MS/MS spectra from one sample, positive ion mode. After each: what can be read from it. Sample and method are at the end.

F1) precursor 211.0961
80.9480;15, 84.9596;10, 105.0333;60 C7H5O+, 110.0599;8, 123.0806;9 C8H11O+ loss of C3H4O3, 144.0000;7, 149.0598;100 C9H9O2+ loss of C2H6O2, 151.0757;9 C9H11O2+ loss of C2H4O2,
165.0913;8 C10H13O2+ loss of CH2O2, 167.1943;8
Interpretation: C11H15O4+; most likely C11H14O4 as [M+H]+. No structure assigned. Class: Benzene and substituted derivatives. Elutes at 86 s.
Possible structures for C11H14O4 [M+H]+ (probability): 2-(2-Hydroxyethoxy)ethyl benzoate, O=C(OCCOCCO)c1ccccc1 (0.59); something else (0.41)

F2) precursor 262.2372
56.0498;4 C3H6N+, 74.0603;4 C3H8NO+, 88.0758;3 C4H10NO+, 90.9765;19, 155.0298;3, 171.8096;3, 214.2166;35 C13H28NO+ loss of CH4O2, 262.2370;100 precursor
Interpretation: Composition C14H32NO3+; not identified further. Elutes at 262 s.
Possible structures for C14H32NO3 [M]+ (probability): CCCCCCCCCC[N+](O)(CCO)CCO (in silico) (0.15); something else (0.85)

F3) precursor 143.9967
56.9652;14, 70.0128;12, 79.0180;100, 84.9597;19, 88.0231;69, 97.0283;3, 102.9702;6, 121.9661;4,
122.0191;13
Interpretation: Not annotated. Elutes at 283 s.

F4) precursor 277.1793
57.0703;61 C4H9+, 67.0892;4, 84.9599;5, 147.0440;87 C9H7O2+, 165.0546;100 C9H9O3+, 190.9438;5, 203.1066;27 C13H15O2+ loss of C4H10O, 212.9458;5,
213.9242;5, 221.1171;43 C13H17O3+ loss of C4H8, 230.8814;6, 277.1758;4
Interpretation: C17H25O3+; most likely C17H24O3 as [M+H]+. No structure assigned. Class: Cinnamic acids and derivatives. Elutes at 357 s.
Possible structures for C17H24O3 [M+H]+ (probability): 3,5-Di-tert-butyl-4-hydroxycinnamic acid, (E)-, CC(C)(C)c1cc(C=CC(=O)O)cc(C(C)(C)C)c1O (0.58); 6,8-ditert-butyl-2-hydroxy-2,3-dihydrochromen-4-one, CC(C)(C)c1cc2c(c(C(C)(C)C)c1)OC(O)CC2=O (0.04); something else (0.38)

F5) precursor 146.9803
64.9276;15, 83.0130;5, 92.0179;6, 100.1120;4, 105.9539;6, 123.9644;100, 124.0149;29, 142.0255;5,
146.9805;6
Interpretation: No annotation. Elutes at 372 s.

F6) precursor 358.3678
53.8970;2, 54.9482;2, 70.0652;4 C4H8N+, 88.0758;10 C4H10NO+, 90.9760;3, 106.0863;4 C4H12NO2+, 170.0164;3, 192.9782;3,
264.0956;3, 323.1182;3, 340.3576;4 C22H46NO+ loss of H2O, 358.3680;100 precursor
Interpretation: Composition C22H48NO2+; not identified further. Elutes at 405 s.
Possible structures (probability): Stearyldiethanolamine, CCCCCCCCCCCCCCCCCCN(CCO)CCO as [M+H]+ (0.10); behenic-acid, CCCCCCCCCCCCCCCCCCCCCC(=O)O as [M+NH4]+ (0.03); something else (0.87)

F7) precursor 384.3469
57.0704;26 C4H9+, 69.0703;27 C5H9+, 71.0859;11 C5H11+, 81.0700;28 C6H9+, 83.0855;34 C6H11+, 95.0855;21 C7H11+, 97.1013;43 C7H13+, 109.1010;21 C8H13+,
111.1164;10 C8H15+, 114.0915;8 C6H12NO+, 115.9641;10, 121.1013;8 C9H13+, 135.1168;25 C10H15+, 149.1325;9 C11H17+, 303.3036;28 C22H39+ loss of CH7NO3, 321.3145;31 C22H41O+ loss of CH5NO2,
338.3410;100 C22H44NO+ loss of CH2O2, 339.3455;11
Interpretation: C23H46NO3+; most likely C23H45NO3 as [M+H]+. No structure assigned. Elutes at 496 s.
Possible structures for C23H45NO3 [M+H]+ (probability): 23-amino-23-oxotricosanoic acid, NC(=O)CCCCCCCCCCCCCCCCCCCCCC(=O)O (0.14); something else (0.86)

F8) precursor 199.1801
72.0449;4 C3H6NO+, 74.0966;80 C4H12N+, 76.9331;8, 90.0796;4, 100.0756;19 C5H10NO+ loss of C6H13N, 102.0912;7 C5H12NO+ loss of C6H11N, 115.0432;4, 115.9642;6,
117.9596;77, 128.9505;10, 134.9722;7, 135.9697;38, 158.1540;100 C9H20NO+ loss of C2H3N, 199.1800;18 precursor
Interpretation: Composition C11H23N2O+; not identified further. Class: Organic carbonic acids and derivatives. Elutes at 517 s.

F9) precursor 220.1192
80.9479;8, 96.0559;10 C4H6N3+, 112.0873;8 C5H10N3+, 136.0870;9 C7H10N3+ loss of C3H4N2O, 137.0823;84 C6H9N4+ loss of C4H5NO, 155.9337;35, 161.0822;15 C8H9N4+ loss of C2H5NO, 178.1085;67 C8H12N5+ loss of C2H2O,
179.0928;100 C8H11N4O+ loss of C2H3N, 180.0953;6, 220.1192;17 precursor
Interpretation: Composition C10H14N5O+; not identified further. Elutes at 527 s.

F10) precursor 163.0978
54.0343;54 C3H4N+, 68.0497;3, 80.0369;3, 81.0448;49 C4H5N2+ loss of C4H6N2, 82.0526;43, 95.0602;8 C5H7N2+ loss of C3H4N2, 97.0760;3 C5H9N2+ loss of C3H2N2, 98.0714;6 C4H8N3+ loss of C4H3N,
105.0335;11, 120.0556;4 C6H6N3+ loss of C2H5N, 121.0635;17 C6H7N3+•, 121.0760;4 C7H9N2+ loss of CH2N2, 122.0713;76 C6H8N3+ loss of C2H3N, 123.0791;35 C6H9N3+•, 136.0867;14 C7H10N3+ loss of HCN, 140.0818;27,
163.0977;100 precursor
Interpretation: Composition C8H11N4+; not identified further. Elutes at 534 s.

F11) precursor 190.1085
67.0294;16 C3H3N2+, 80.0495;23 C5H6N+, 107.0605;19 C6H7N2+ loss of C3H5N3, 108.0557;24 C5H6N3+ loss of C4H6N2, 109.0762;4 C6H9N2+ loss of C3H3N3, 121.9659;5, 122.0712;11 C6H8N3+ loss of C3H4N2, 124.0868;21 C6H10N3+ loss of C3H2N2,
148.0742;10, 148.0868;43 C8H10N3+ loss of CH2N2, 149.0236;12, 149.0819;100 C7H9N4+ loss of C2H3N, 150.0900;16 C7H10N4+•, 163.0980;4, 167.0060;4, 172.0866;10,
173.0825;21 C9H9N4+ loss of NH3, 190.1096;59 precursor
Interpretation: Composition C9H12N5+; not identified further. Elutes at 539 s.

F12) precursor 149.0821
66.0342;3, 67.0294;100 C3H3N2+ loss of C4H6N2, 68.0497;3, 81.0447;3, 105.0335;5, 107.0604;11 C6H7N2+ loss of CH2N2, 108.0563;6 C5H6N3+ loss of C2H3N, 108.0682;20 C6H8N2+•,
109.0761;12 C6H9N2+ loss of CN2, 110.0838;4, 122.0712;6 C6H8N3+ loss of HCN, 140.0581;3, 149.0821;30 precursor
Interpretation: Composition C7H9N4+; not identified further. May be an in-source fragment of F11. Elutes at 543 s.

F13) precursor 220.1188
80.9479;47, 83.0602;6 C4H7N2+, 93.9493;7, 95.0599;8 C5H7N2+, 96.0555;8 C4H6N3+, 109.0754;8 C6H9N2+, 110.0713;10 C5H8N3+, 124.0868;7 C6H10N3+ loss of C4H4N2O,
136.0871;12 C7H10N3+ loss of C3H4N2O, 137.0821;57 C6H9N4+ loss of C4H5NO, 138.0659;7 C6H8N3O+ loss of C4H6N2, 155.9330;8, 161.0829;13 C8H9N4+ loss of C2H5NO, 177.1136;14, 178.1092;62 C8H12N5+ loss of C2H2O, 179.0929;100 C8H11N4O+ loss of C2H3N,
197.1014;7, 220.1210;15 precursor
Interpretation: Composition C10H14N5O+; not identified further. Elutes at 557 s.

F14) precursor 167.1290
59.0608;3, 83.0605;10 C4H7N2+ loss of C4H8N2, 107.0605;4, 109.0760;5 C6H9N2+ loss of C2H6N2, 124.0869;45 C6H10N3+ loss of C2H5N, 125.0821;100 C5H9N4+ loss of C3H6, 126.0858;4, 126.1024;3,
150.1024;3, 167.1295;4 precursor
Interpretation: Composition C8H15N4+; not identified further. Elutes at 560 s.

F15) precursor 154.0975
59.0609;6 C2H7N2+ loss of C5H5NO, 70.0653;10 C4H8N+ loss of C3H4N2O, 71.0606;10 C3H7N2+ loss of C4H5NO, 72.0446;6 C3H6NO+ loss of C4H6N2, 72.0809;7 C4H10N+ loss of C3H2N2O, 83.0605;25 C4H7N2+ loss of C3H5NO, 95.0604;20 C5H7N2+ loss of C2H5NO, 109.0759;12 C6H9N2+ loss of CH3NO,
110.0713;38 C5H8N3+ loss of C2H4O, 111.0793;100, 111.0909;18 C6H11N2+ loss of HNCO, 112.0873;72 C5H10N3+ loss of C2H2O, 113.0710;13 C5H9N2O+ loss of C2H3N, 113.1069;7, 124.0870;7 C6H10N3+ loss of CH2O, 136.0867;28 C7H10N3+ loss of H2O,
152.0820;12, 154.0973;32 precursor
Interpretation: C7H12N3O+; most likely C7H11N3O as [M+H]+. No structure assigned. Elutes at 562 s.
Possible structures for C7H11N3O [M+H]+ (probability): N-Acetylhistamine, CC(=O)NCCc1c[nH]cn1 (0.50); something else (0.50)

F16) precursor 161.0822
68.0497;15 C4H6N+ loss of C4H3N3, 79.0292;27 C4H3N2+ loss of C4H6N2, 80.0369;8, 81.0448;6 C4H5N2+ loss of C4H4N2, 93.0447;26 C5H5N2+ loss of C3H4N2, 107.0603;3, 119.0479;4, 120.0556;100 C6H6N3+ loss of C2H3N,
121.0636;58 C6H7N3+•, 133.0636;7, 134.0715;11 C7H8N3+ loss of HCN, 138.0662;36, 159.0665;5, 161.0822;64 precursor
Interpretation: Composition C8H9N4+; not identified further. Elutes at 562 s.

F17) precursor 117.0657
56.0499;46 C3H6N+ loss of CH3NO2, 57.0452;14 C2H5N2+ loss of C2H4O2, 58.0656;12 C3H8N+ loss of CHNO2, 59.0608;20 C2H7N2+ loss of C2H2O2, 59.0734;12, 60.0448;31 C2H6NO+ loss of C2H3NO, 70.0654;10, 71.0605;4,
72.0448;5 C3H6NO+ loss of CH3NO, 72.0811;16, 75.0555;75 C2H7N2O+ loss of C2H2O, 76.0396;20 C2H6NO2+ loss of C2H3N, 77.0139;7, 78.0106;22, 85.0397;40 C3H5N2O+ loss of CH4O, 100.0392;100 C4H6NO2+ loss of NH3,
100.1122;3, 117.0658;32 precursor
Interpretation: C4H9N2O2+; most likely C4H8N2O2 as [M+H]+. No structure assigned. Elutes at 565 s.

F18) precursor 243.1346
71.0392;4, 95.8722;4, 107.9667;8, 160.0732;6, 161.0822;100 C8H9N4+ loss of C4H6N2, 179.0923;44, 184.8894;11, 202.1085;71 C10H12N5+ loss of C2H3N,
220.1194;73, 243.1356;10 precursor
Interpretation: Composition C12H15N6+; not identified further. Another ion of the same compound would help confirm this. Elutes at 566 s.

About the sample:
Instrument: Q Exactive
Study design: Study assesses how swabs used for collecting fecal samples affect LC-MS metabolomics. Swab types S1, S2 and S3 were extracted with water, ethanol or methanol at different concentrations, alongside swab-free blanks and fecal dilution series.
Sample: run type: blank; method: C18 RP-UHPLC Q Exactive positive
Data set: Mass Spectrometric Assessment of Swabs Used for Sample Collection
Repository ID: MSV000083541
